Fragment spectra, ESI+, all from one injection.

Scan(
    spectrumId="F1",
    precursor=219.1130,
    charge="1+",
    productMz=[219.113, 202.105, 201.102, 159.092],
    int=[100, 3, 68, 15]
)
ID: Ion C12H15N2O2+, likely [M+H]+ of C12H14N2O2; structure open. Confidence 0.88. It comes off at 113 s.
Fragment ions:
m/z 159.092 C10H11N2+ (loss of C2H4O2)
m/z 201.102 C12H13N2O+ (loss of H2O)
m/z 219.113 precursor

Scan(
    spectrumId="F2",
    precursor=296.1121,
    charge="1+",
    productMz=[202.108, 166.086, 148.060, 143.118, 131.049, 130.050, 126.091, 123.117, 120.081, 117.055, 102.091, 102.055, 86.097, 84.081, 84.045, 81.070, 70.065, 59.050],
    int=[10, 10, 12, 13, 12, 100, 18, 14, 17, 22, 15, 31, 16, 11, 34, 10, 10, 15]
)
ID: Ion C14H18NO6+, likely [M+H]+ of C14H17NO6; structure open. Class: Carboxylic acids and derivatives. Confidence 0.97. It comes off at 117 s.
Structure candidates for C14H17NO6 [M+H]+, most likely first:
O=C(O)CCC(NC(=O)C(O)Cc1ccccc1)C(=O)O (in silico) (0.13)
none of these (0.87)
Fragment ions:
m/z 59.050 C3H7O+
m/z 70.065 C4H8N+
m/z 81.070 C6H9+
m/z 84.045 C4H6NO+
m/z 84.081 C5H10N+
m/z 86.097 C5H12N+
m/z 102.055 C4H8NO2+
m/z 102.091 C5H12NO+
m/z 117.055 C5H9O3+
m/z 120.081 C8H10N+
m/z 123.117 C9H15+
m/z 126.091 C7H12NO+
m/z 130.050 C5H8NO3+
m/z 131.049 C9H7O+
m/z 148.060 C5H10NO4+
m/z 166.086 C9H12NO2+

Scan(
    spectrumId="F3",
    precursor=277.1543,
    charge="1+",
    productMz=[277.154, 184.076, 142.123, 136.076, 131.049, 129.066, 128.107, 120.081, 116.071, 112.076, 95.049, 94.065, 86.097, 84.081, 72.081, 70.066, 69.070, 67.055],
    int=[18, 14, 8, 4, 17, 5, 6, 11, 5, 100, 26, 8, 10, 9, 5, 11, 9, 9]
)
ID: Ion C15H21N2O3+, likely [M+H]+ of C15H20N2O3; structure open. Class: Carboxylic acids and derivatives. Confidence 0.84. It comes off at 107 s.
Structure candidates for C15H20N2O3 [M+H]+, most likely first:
NCCCC=CC(=O)NC(Cc1ccccc1)C(=O)O (in silico) (0.19)
NC1CCC(C(=O)NC(Cc2ccccc2)C(=O)O)C1 (0.03)
CC=C(CCN)C(=O)NC(Cc1ccccc1)C(=O)O (in silico) (0.03)
none of these (0.75)
Fragment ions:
m/z 67.055 C5H7+
m/z 69.070 C5H9+
m/z 70.066 C4H8N+
m/z 72.081 C4H10N+
m/z 84.081 C5H10N+
m/z 86.097 C5H12N+
m/z 94.065 C6H8N+
m/z 95.049 C6H7O+
m/z 112.076 C6H10NO+
m/z 116.071 C5H10NO2+
m/z 120.081 C8H10N+
m/z 128.107 C7H14NO+
m/z 129.066 C5H9N2O2+
m/z 131.049 C9H7O+
m/z 136.076 C8H10NO+
m/z 142.123 C8H16NO+
m/z 184.076 C12H10NO+ (loss of C3H11NO2)
m/z 277.154 precursor

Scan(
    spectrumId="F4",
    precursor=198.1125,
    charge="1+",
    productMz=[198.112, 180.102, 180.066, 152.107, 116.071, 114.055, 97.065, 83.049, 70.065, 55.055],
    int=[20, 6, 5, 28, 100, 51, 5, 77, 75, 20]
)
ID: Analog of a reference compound (CCC=CC(=O)NC(CC(C)C)C(=O)O); mass difference -16.0313, -CH4. (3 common, 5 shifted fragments) Likely C10H15NO3, observed as [M+H]+. The link is tentative. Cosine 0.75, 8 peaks. It comes off at 116 s.
Fragment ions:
m/z 55.055 C4H7+
m/z 70.065 C4H8N+
m/z 83.049 C5H7O+
m/z 114.055 C5H8NO2+ (loss of C5H8O)
m/z 116.071 C5H10NO2+ (loss of C5H6O)
m/z 152.107 C9H14NO+ (loss of CH2O2)
m/z 180.102 C10H14NO2+ (loss of H2O)
m/z 198.112 precursor

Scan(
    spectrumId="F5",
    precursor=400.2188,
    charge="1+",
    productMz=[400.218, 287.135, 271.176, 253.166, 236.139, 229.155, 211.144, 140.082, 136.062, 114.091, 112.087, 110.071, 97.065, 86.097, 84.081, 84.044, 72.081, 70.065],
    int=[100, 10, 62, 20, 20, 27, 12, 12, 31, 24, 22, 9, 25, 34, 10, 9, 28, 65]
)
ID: Ion C17H30N5O6+, likely [M+H]+ of C17H29N5O6; structure open. Class: Carboxylic acids and derivatives. Confidence 0.97. It comes off at 106 s.
Structure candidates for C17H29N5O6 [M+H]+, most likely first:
CCCC=CC(=O)NC(CCCNC(=N)N)C(=O)NC(CCC(=O)O)C(=O)O (in silico) (0.19)
none of these (0.81)
Fragment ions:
m/z 70.065 C4H8N+
m/z 72.081 C4H10N+
m/z 84.044 C4H6NO+
m/z 84.081 C5H10N+
m/z 86.097 C5H12N+
m/z 97.065 C6H9O+
m/z 110.071 C5H8N3+
m/z 112.087 C5H10N3+
m/z 114.091 C6H12NO+
m/z 136.062 C5H6N5+
m/z 140.082 C6H10N3O+
m/z 211.144 C11H19N2O2+
m/z 229.155 C11H21N2O3+
m/z 236.139 C12H18N3O2+
m/z 253.166 C12H21N4O2+
m/z 271.176 C12H23N4O3+
m/z 287.135 C11H19N4O5+
m/z 400.218 precursor

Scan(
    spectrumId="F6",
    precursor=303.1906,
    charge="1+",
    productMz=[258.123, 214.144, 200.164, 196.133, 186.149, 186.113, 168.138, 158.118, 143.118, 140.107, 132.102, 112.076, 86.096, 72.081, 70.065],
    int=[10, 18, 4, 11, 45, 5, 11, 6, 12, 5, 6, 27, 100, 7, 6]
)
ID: Ion C14H27N2O5+, likely [M+H]+ of C14H26N2O5; structure open. Class: Carboxylic acids and derivatives. Confidence 0.98. It comes off at 122 s.
Fragment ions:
m/z 70.065 C4H8N+
m/z 72.081 C4H10N+
m/z 86.096 C5H12N+
m/z 112.076 C6H10NO+
m/z 132.102 C6H14NO2+
m/z 140.107 C8H14NO+
m/z 143.118 C7H15N2O+
m/z 158.118 C8H16NO2+
m/z 168.138 C10H18NO+
m/z 186.113 C9H16NO3+
m/z 186.149 C10H20NO2+
m/z 196.133 C11H18NO2+
m/z 200.164 C11H22NO2+
m/z 214.144 C11H20NO3+ (loss of C3H7NO2)

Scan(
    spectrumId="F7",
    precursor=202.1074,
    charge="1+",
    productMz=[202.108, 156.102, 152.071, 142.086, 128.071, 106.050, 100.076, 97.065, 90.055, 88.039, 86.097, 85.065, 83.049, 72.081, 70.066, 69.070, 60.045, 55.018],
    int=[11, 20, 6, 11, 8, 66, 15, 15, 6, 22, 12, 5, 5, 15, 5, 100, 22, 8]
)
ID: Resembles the [M+H]+ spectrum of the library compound (CCCC=CC(=O)NC(CCC(=O)O)C(=O)O, m/z 244.1179); the precursor differs by -C2H2O. (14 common, 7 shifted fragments) So [M+H]+ of C9H15NO4. The link is tentative. It comes off at 89 s.
Fragment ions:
m/z 55.018 C3H3O+
m/z 60.045 C2H6NO+
m/z 69.070 C5H9+
m/z 70.066 C4H8N+
m/z 72.081 C4H10N+
m/z 85.065 C5H9O+
m/z 86.097 C5H12N+
m/z 88.039 C3H6NO2+
m/z 97.065 C6H9O+
m/z 106.050 C3H8NO3+ (loss of C6H8O)
m/z 142.086 C7H12NO2+ (loss of C2H4O2)
m/z 156.102 C8H14NO2+ (loss of CH2O2)
m/z 202.108 precursor

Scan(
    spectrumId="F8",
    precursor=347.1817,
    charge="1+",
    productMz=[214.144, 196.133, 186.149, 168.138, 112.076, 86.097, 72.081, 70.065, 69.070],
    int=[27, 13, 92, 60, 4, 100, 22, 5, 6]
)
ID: Ion C15H27N2O7+, likely [M+H]+ of C15H26N2O7; structure open. Confidence 0.99. It comes off at 112 s.
Fragment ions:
m/z 69.070 C5H9+
m/z 70.065 C4H8N+
m/z 72.081 C4H10N+
m/z 86.097 C5H12N+
m/z 112.076 C6H10NO+
m/z 168.138 C10H18NO+
m/z 186.149 C10H20NO2+
m/z 196.133 C11H18NO2+
m/z 214.144 C11H20NO3+

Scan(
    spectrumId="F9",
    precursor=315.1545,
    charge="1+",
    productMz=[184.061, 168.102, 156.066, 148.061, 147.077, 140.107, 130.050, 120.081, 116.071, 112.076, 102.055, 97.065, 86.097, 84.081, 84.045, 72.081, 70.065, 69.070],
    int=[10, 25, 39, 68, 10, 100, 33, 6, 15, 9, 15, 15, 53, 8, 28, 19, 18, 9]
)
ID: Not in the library, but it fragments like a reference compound (CCCC=CC(=O)NC(CCC(=O)O)C(=O)O) offset by +71.0371 = +C3H5NO. (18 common, 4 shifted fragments) Likely C14H22N2O6, observed as [M+H]+. Treat the relationship as a lead only. It comes off at 114 s.
Fragment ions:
m/z 69.070 C5H9+
m/z 70.065 C4H8N+
m/z 72.081 C4H10N+
m/z 84.045 C4H6NO+
m/z 84.081 C5H10N+
m/z 86.097 C5H12N+
m/z 97.065 C6H9O+
m/z 102.055 C4H8NO2+
m/z 112.076 C6H10NO+
m/z 130.050 C5H8NO3+
m/z 140.107 C8H14NO+
m/z 148.061 C5H10NO4+
m/z 156.066 C7H10NO3+
m/z 168.102 C9H14NO2+

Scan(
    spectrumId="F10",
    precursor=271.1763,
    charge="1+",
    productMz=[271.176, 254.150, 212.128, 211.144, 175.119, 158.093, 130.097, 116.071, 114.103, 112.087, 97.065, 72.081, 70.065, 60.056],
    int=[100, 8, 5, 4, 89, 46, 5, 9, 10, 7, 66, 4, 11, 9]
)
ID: Ion C12H23N4O3+, likely [M+H]+ of C12H22N4O3; structure open. Class: Carboxylic acids and derivatives. Confidence 0.94. It comes off at 92 s.
Structure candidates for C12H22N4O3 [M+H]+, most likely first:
CCCC=CC(=O)NC(CCCNC(=N)N)C(=O)O (in silico) (0.11)
none of these (0.89)
Fragment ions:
m/z 70.065 C4H8N+
m/z 72.081 C4H10N+
m/z 97.065 C6H9O+
m/z 112.087 C5H10N3+
m/z 114.103 C5H12N3+
m/z 116.071 C5H10NO2+
m/z 130.097 C5H12N3O+
m/z 158.093 C6H12N3O2+
m/z 175.119 C6H15N4O2+ (loss of C6H8O)
m/z 211.144 C11H19N2O2+ (loss of CH4N2O)
m/z 212.128 C11H18NO3+ (loss of CH5N3)
m/z 254.150 C12H20N3O3+ (loss of NH3)
m/z 271.176 precursor

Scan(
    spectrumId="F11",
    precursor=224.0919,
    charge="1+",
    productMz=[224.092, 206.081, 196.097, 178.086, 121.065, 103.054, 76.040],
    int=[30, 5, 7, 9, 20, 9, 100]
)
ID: Ion C11H14NO4+, likely [M+H]+ of C11H13NO4; structure open. Class: Carboxylic acids and derivatives. Confidence 1.00. It comes off at 108 s.
Structure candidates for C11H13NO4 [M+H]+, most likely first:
O=C(O)CNC(=O)C(O)Cc1ccccc1 (in silico) (0.18)
none of these (0.82)
Fragment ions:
m/z 76.040 C2H6NO2+
m/z 103.054 C8H7+
m/z 121.065 C8H9O+
m/z 178.086 C10H12NO2+ (loss of CH2O2)
m/z 196.097 C10H14NO3+ (loss of CO)
m/z 206.081 C11H12NO3+ (loss of H2O)
m/z 224.092 precursor

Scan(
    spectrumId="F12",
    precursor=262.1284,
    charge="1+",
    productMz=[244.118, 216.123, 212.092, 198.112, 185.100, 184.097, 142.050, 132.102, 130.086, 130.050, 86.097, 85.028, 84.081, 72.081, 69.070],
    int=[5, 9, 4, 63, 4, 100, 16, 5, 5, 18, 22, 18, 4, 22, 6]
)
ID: Ion C11H20NO6+, likely [M+H]+ of C11H19NO6; structure open. Class: Carboxylic acids and derivatives. Confidence 1.00. It comes off at 112 s.
Fragment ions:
m/z 69.070 C5H9+
m/z 72.081 C4H10N+
m/z 84.081 C5H10N+
m/z 85.028 C4H5O2+
m/z 86.097 C5H12N+
m/z 130.050 C5H8NO3+
m/z 130.086 C6H12NO2+
m/z 132.102 C6H14NO2+
m/z 142.050 C6H8NO3+
m/z 184.097 C9H14NO3+ (loss of C2H6O3)
m/z 198.112 C10H16NO3+ (loss of CH2O2 + H2O)
m/z 212.092 C10H14NO4+ (loss of CH6O2)
m/z 216.123 C10H18NO4+ (loss of CH2O2)
m/z 244.118 C11H18NO5+ (loss of H2O)

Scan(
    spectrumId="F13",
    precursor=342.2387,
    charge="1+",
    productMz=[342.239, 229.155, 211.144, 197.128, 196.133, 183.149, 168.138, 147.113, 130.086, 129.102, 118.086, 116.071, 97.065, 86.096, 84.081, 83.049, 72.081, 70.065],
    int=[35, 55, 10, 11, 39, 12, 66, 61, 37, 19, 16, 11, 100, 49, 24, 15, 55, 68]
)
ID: Ion formula C17H32N3O4+; adduct and structure open. Confidence 0.99. It comes off at 123 s.
Fragment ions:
m/z 70.065 C4H8N+
m/z 72.081 C4H10N+
m/z 83.049 C5H7O+
m/z 84.081 C5H10N+
m/z 86.096 C5H12N+
m/z 97.065 C6H9O+
m/z 116.071 C5H10NO2+
m/z 118.086 C5H12NO2+
m/z 129.102 C6H13N2O+
m/z 130.086 C6H12NO2+
m/z 147.113 C6H15N2O2+
m/z 168.138 C10H18NO+
m/z 183.149 C10H19N2O+
m/z 196.133 C11H18NO2+
m/z 197.128 C10H17N2O2+
m/z 211.144 C11H19N2O2+
m/z 229.155 C11H21N2O3+
m/z 342.239 precursor

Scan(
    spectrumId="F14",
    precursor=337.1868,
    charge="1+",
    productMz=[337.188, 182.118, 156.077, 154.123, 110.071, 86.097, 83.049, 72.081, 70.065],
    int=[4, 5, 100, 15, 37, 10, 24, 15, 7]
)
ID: Ion C16H25N4O4+, likely [M+H]+ of C16H24N4O4; structure open. Class: Carboxylic acids and derivatives. Confidence 0.98. It comes off at 104 s.
Fragment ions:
m/z 70.065 C4H8N+
m/z 72.081 C4H10N+
m/z 83.049 C5H7O+
m/z 86.097 C5H12N+
m/z 110.071 C5H8N3+
m/z 154.123 C9H16NO+
m/z 156.077 C6H10N3O2+
m/z 182.118 C10H16NO2+
m/z 337.188 precursor

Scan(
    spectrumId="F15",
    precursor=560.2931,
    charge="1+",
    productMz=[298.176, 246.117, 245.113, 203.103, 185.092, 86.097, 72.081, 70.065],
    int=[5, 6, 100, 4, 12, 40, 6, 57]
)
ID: Ion formula C24H42N5O10+; adduct and structure open. Class: Polypeptides. Confidence 1.00. It comes off at 97 s.
Fragment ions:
m/z 70.065 C4H8N+
m/z 72.081 C4H10N+
m/z 86.097 C5H12N+
m/z 185.092 C8H13N2O3+
m/z 203.103 C8H15N2O4+
m/z 245.113 C10H17N2O5+
m/z 298.176 C14H24N3O4+

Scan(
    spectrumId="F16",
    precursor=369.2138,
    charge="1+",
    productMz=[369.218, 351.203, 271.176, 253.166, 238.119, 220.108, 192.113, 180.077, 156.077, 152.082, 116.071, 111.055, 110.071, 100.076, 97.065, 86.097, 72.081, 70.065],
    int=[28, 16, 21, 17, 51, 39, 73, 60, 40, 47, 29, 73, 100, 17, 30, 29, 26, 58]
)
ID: Ion C17H29N4O5+, likely [M+H]+ of C17H28N4O5; structure open. Class: Carboxylic acids and derivatives. Confidence 0.98. It comes off at 109 s.
Fragment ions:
m/z 70.065 C4H8N+
m/z 72.081 C4H10N+
m/z 86.097 C5H12N+
m/z 97.065 C6H9O+
m/z 100.076 C5H10NO+
m/z 110.071 C5H8N3+
m/z 111.055 C5H7N2O+
m/z 116.071 C5H10NO2+
m/z 152.082 C7H10N3O+
m/z 156.077 C6H10N3O2+
m/z 180.077 C8H10N3O2+
m/z 192.113 C10H14N3O+
m/z 220.108 C11H14N3O2+
m/z 238.119 C11H16N3O3+
m/z 253.166 C12H21N4O2+
m/z 271.176 C12H23N4O3+ (loss of C5H6O2)
m/z 351.203 C17H27N4O4+ (loss of H2O)
m/z 369.218 precursor

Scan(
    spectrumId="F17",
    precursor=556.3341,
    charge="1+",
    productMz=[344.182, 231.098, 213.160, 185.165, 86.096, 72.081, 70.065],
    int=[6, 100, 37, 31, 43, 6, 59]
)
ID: Ion C26H46N5O8+, likely [M+H]+ of C26H45N5O8; structure open. Class: Polypeptides. Confidence 0.96. It comes off at 122 s.
Fragment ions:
m/z 70.065 C4H8N+
m/z 72.081 C4H10N+
m/z 86.096 C5H12N+
m/z 185.165 C10H21N2O+
m/z 213.160 C11H21N2O2+
m/z 231.098 C9H15N2O5+
m/z 344.182 C15H26N3O6+

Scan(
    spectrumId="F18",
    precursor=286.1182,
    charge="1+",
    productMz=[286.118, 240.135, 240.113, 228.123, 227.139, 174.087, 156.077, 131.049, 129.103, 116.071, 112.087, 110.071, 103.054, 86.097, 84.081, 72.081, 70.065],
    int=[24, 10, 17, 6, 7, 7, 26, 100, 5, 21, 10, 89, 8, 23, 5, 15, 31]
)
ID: Ion C15H16N3O3+, likely [M+H]+ of C15H15N3O3; structure open. Confidence 0.95. It comes off at 107 s.
Structure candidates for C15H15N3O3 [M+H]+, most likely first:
O=C(C=Cc1ccccc1)NC(Cc1cnc[nH]1)C(=O)O (in silico) (0.13)
none of these (0.87)
Fragment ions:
m/z 70.065 C4H8N+
m/z 72.081 C4H10N+
m/z 84.081 C5H10N+
m/z 103.054 C8H7+
m/z 110.071 C5H8N3+
m/z 112.087 C5H10N3+
m/z 116.071 C5H10NO2+
m/z 131.049 C9H7O+
m/z 156.077 C6H10N3O2+
m/z 240.113 C14H14N3O+ (loss of CH2O2)
m/z 286.118 precursor

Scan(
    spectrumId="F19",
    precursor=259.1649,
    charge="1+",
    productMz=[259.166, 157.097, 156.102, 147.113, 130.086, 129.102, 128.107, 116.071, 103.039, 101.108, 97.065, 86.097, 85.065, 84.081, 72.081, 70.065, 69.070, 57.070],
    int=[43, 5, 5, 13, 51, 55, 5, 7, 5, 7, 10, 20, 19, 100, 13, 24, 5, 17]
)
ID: Level 3: related to the [M+H]+ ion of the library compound, CCCC=CC(=O)NC(CCCCN)C(=O)O, with +O (+15.9949 Da). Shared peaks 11, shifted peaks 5. That gives C12H22N2O4 ([M+H]+). The formula is firmer than the structure. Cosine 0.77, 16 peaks. It comes off at 101 s.
Fragment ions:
m/z 69.070 C5H9+
m/z 70.065 C4H8N+
m/z 72.081 C4H10N+
m/z 84.081 C5H10N+
m/z 85.065 C5H9O+
m/z 86.097 C5H12N+
m/z 97.065 C6H9O+
m/z 101.108 C5H13N2+
m/z 129.102 C6H13N2O+
m/z 130.086 C6H12NO2+
m/z 147.113 C6H15N2O2+
m/z 259.166 precursor

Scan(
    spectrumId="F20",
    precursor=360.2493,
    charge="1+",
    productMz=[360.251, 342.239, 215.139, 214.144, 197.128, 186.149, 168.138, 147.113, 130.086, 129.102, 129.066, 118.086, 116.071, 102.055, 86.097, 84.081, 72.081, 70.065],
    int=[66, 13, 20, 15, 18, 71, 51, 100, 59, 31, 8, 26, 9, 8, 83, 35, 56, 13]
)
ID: Level 3: related to the [M+H]+ ion of leucylvalyllysine, CC(C)CC(N)C(=O)NC(C(=O)NC(CCCCN)C(=O)O)C(C)C, with +O -HN (+0.9840 Da). 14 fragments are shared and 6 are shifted. Likely C17H33N3O5, observed as [M+H]+. The scaffold is a hypothesis. It comes off at 93 s.
Fragment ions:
m/z 70.065 C4H8N+
m/z 72.081 C4H10N+
m/z 84.081 C5H10N+
m/z 86.097 C5H12N+
m/z 102.055 C4H8NO2+
m/z 116.071 C5H10NO2+
m/z 129.066 C5H9N2O2+
m/z 129.102 C6H13N2O+
m/z 130.086 C6H12NO2+
m/z 147.113 C6H15N2O2+
m/z 186.149 C10H20NO2+
m/z 214.144 C11H20NO3+
m/z 360.251 precursor

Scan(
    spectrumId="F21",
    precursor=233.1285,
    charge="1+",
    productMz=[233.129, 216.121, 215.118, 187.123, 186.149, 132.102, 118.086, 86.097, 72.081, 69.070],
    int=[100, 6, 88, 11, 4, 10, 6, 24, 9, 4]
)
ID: Ion formula C13H17N2O2+; adduct and structure open. Confidence 1.00. It comes off at 120 s.
Fragment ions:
m/z 69.070 C5H9+
m/z 72.081 C4H10N+
m/z 86.097 C5H12N+
m/z 118.086 C5H12NO2+
m/z 187.123 C12H15N2+ (loss of CH2O2)
m/z 215.118 C13H15N2O+ (loss of H2O)
m/z 233.129 precursor

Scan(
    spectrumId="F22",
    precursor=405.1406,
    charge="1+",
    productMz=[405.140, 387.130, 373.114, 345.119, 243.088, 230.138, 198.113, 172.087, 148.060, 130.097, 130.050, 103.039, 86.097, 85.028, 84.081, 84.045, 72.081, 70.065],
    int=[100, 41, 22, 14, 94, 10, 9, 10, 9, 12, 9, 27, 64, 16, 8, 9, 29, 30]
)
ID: Ion C18H21N4O7+, likely [M+H]+ of C18H20N4O7; structure open. Class: Pteridines and derivatives. Confidence 0.97. It comes off at 121 s.
Structure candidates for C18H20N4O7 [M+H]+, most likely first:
Cc1cc2nc3c(=O)[nH]c(=O)nc-3n(CC(O)C(O)C(O)C(O)C=O)c2cc1C (0.26)
COC(=O)C(O)C(O)C(O)Cn1c2nc(=O)[nH]c(=O)c-2nc2cc(C)c(C)cc21 (in silico) (0.03)
none of these (0.71)
Fragment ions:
m/z 70.065 C4H8N+
m/z 72.081 C4H10N+
m/z 84.045 C4H6NO+
m/z 84.081 C5H10N+
m/z 85.028 C4H5O2+
m/z 86.097 C5H12N+
m/z 103.039 C4H7O3+
m/z 130.050 C5H8NO3+
m/z 130.097 C5H12N3O+
m/z 148.060 C5H10NO4+
m/z 172.087 C10H10N3+
m/z 198.113 C10H16NO3+
m/z 243.088 C12H11N4O2+
m/z 345.119 C16H17N4O5+ (loss of C2H4O2)
m/z 373.114 C17H17N4O6+ (loss of CH4O)
m/z 387.130 C18H19N4O6+ (loss of H2O)
m/z 405.140 precursor

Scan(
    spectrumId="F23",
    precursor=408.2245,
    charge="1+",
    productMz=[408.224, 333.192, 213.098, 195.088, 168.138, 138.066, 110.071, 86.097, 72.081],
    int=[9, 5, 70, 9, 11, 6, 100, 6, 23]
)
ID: Ion C19H30N5O5+, likely [M+H]+ of C19H29N5O5; structure open. Class: Polypeptides. Confidence 0.99. It comes off at 120 s.
Structure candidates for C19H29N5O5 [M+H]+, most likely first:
CCCC=CC(=O)NC(C(=O)NC(Cc1cnc[nH]1)C(=O)NCC(=O)O)C(C)C (in silico) (0.14)
none of these (0.86)
Fragment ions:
m/z 72.081 C4H10N+
m/z 86.097 C5H12N+
m/z 110.071 C5H8N3+
m/z 138.066 C6H8N3O+
m/z 168.138 C10H18NO+
m/z 195.088 C8H11N4O2+
m/z 213.098 C8H13N4O3+
m/z 333.192 C17H25N4O3+ (loss of C2H5NO2)
m/z 408.224 precursor

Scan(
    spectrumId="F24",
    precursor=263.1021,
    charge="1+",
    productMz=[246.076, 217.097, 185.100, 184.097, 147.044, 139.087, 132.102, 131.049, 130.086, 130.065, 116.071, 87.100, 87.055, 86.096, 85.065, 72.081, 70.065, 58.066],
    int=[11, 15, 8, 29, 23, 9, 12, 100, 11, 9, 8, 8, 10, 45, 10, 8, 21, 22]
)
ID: Ion C13H15N2O4+, likely [M+H]+ of C13H14N2O4; structure open. Confidence 0.97. It comes off at 124 s.
Structure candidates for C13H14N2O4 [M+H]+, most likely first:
NC(=O)CC(NC(=O)C=Cc1ccccc1)C(=O)O (in silico) (0.12)
none of these (0.88)
Fragment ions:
m/z 58.066 C3H8N+
m/z 70.065 C4H8N+
m/z 72.081 C4H10N+
m/z 85.065 C5H9O+
m/z 87.055 C3H7N2O+
m/z 116.071 C5H10NO2+
m/z 130.065 C9H8N+
m/z 131.049 C9H7O+
m/z 139.087 C7H11N2O+
m/z 147.044 C9H7O2+
m/z 217.097 C12H13N2O2+ (loss of CH2O2)
m/z 246.076 C13H12NO4+ (loss of NH3)

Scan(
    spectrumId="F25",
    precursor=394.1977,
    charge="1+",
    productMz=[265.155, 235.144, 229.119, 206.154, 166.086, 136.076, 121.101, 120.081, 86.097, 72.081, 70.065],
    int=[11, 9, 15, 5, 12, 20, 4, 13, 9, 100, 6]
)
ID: Ion C19H28N3O6+, likely [M+H]+ of C19H27N3O6; structure open. Confidence 0.95. It comes off at 119 s.
Structure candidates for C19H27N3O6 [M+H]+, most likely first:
Glu-Val-Phe, CC(C)C(NC(=O)C(N)CCC(=O)O)C(=O)NC(Cc1ccccc1)C(=O)O (0.10)
CC(C)C(NC(=O)CCC(N)C(=O)O)C(=O)NC(Cc1ccccc1)C(=O)O (in silico) (0.10)
Val-Phe-Glu, CC(C)C(N)C(=O)NC(Cc1ccccc1)C(=O)NC(CCC(=O)O)C(=O)O (0.04)
Val-Glu-Phe, CC(C)C(N)C(=O)NC(CCC(=O)O)C(=O)NC(Cc1ccccc1)C(=O)O (0.04)
none of these (0.72)
Fragment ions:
m/z 70.065 C4H8N+
m/z 72.081 C4H10N+
m/z 86.097 C5H12N+
m/z 120.081 C8H10N+
m/z 121.101 C9H13+
m/z 136.076 C8H10NO+
m/z 166.086 C9H12NO2+
m/z 206.154 C13H20NO+
m/z 229.119 C10H17N2O4+
m/z 235.144 C13H19N2O2+
m/z 265.155 C14H21N2O3+

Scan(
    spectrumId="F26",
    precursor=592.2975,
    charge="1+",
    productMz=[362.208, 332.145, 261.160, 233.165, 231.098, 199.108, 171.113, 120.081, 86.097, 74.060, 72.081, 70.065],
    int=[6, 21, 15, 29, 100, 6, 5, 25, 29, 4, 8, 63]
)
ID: Ion C28H42N5O9+, likely [M+H]+ of C28H41N5O9; structure open. Confidence 0.95. It comes off at 114 s.
Fragment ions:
m/z 70.065 C4H8N+
m/z 72.081 C4H10N+
m/z 74.060 C3H8NO+
m/z 86.097 C5H12N+
m/z 120.081 C8H10N+
m/z 171.113 C8H15N2O2+
m/z 199.108 C9H15N2O3+
m/z 231.098 C9H15N2O5+
m/z 233.165 C14H21N2O+
m/z 261.160 C15H21N2O2+
m/z 332.145 C13H22N3O7+
m/z 362.208 C19H28N3O4+

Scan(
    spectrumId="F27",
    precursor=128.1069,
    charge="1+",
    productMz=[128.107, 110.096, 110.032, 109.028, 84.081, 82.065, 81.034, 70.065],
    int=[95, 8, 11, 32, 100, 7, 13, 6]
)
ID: Ion formula C7H14NO+; adduct and structure open. Confidence 1.00. It comes off at 92 s.
Fragment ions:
m/z 70.065 C4H8N+ (loss of C3H6O)
m/z 82.065 C5H8N+ (loss of C2H6O)
m/z 84.081 C5H10N+ (loss of C2H4O)
m/z 110.096 C7H12N+ (loss of H2O)
m/z 128.107 precursor

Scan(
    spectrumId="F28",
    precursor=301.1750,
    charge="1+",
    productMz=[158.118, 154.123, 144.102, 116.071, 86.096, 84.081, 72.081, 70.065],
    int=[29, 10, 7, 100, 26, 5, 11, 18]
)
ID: Ion C14H25N2O5+, likely [M+H]+ of C14H24N2O5; structure open. Class: Carboxylic acids and derivatives. Confidence 0.97. It comes off at 125 s.
Structure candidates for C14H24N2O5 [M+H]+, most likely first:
CCC(C)C(NC(=O)C(C)O)C(=O)N1CCCC1C(=O)O (in silico) (0.14)
none of these (0.86)
Fragment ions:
m/z 70.065 C4H8N+
m/z 72.081 C4H10N+
m/z 84.081 C5H10N+
m/z 86.096 C5H12N+
m/z 116.071 C5H10NO2+
m/z 144.102 C7H14NO2+
m/z 154.123 C9H16NO+
m/z 158.118 C8H16NO2+

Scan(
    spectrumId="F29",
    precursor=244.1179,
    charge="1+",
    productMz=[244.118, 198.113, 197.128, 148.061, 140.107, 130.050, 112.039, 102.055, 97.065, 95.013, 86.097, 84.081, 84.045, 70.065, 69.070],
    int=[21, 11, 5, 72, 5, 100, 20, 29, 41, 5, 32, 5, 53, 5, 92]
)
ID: Ion C11H18NO5+, likely [M+H]+ of C11H17NO5; structure open. Class: Carboxylic acids and derivatives. Confidence 0.91. It comes off at 111 s.
Fragment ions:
m/z 69.070 C5H9+
m/z 70.065 C4H8N+
m/z 84.045 C4H6NO+
m/z 84.081 C5H10N+
m/z 86.097 C5H12N+
m/z 95.013 C5H3O2+
m/z 97.065 C6H9O+
m/z 102.055 C4H8NO2+
m/z 112.039 C5H6NO2+
m/z 130.050 C5H8NO3+
m/z 140.107 C8H14NO+
m/z 148.061 C5H10NO4+ (loss of C6H8O)
m/z 198.113 C10H16NO3+ (loss of CH2O2)
m/z 244.118 precursor

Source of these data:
Source given for the study: environmental samples
Acquired on: Q Exactive
Preparation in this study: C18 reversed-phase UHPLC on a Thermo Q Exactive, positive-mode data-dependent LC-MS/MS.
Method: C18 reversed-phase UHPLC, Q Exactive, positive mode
Project: EMP 500 Metabolomics
Keywords: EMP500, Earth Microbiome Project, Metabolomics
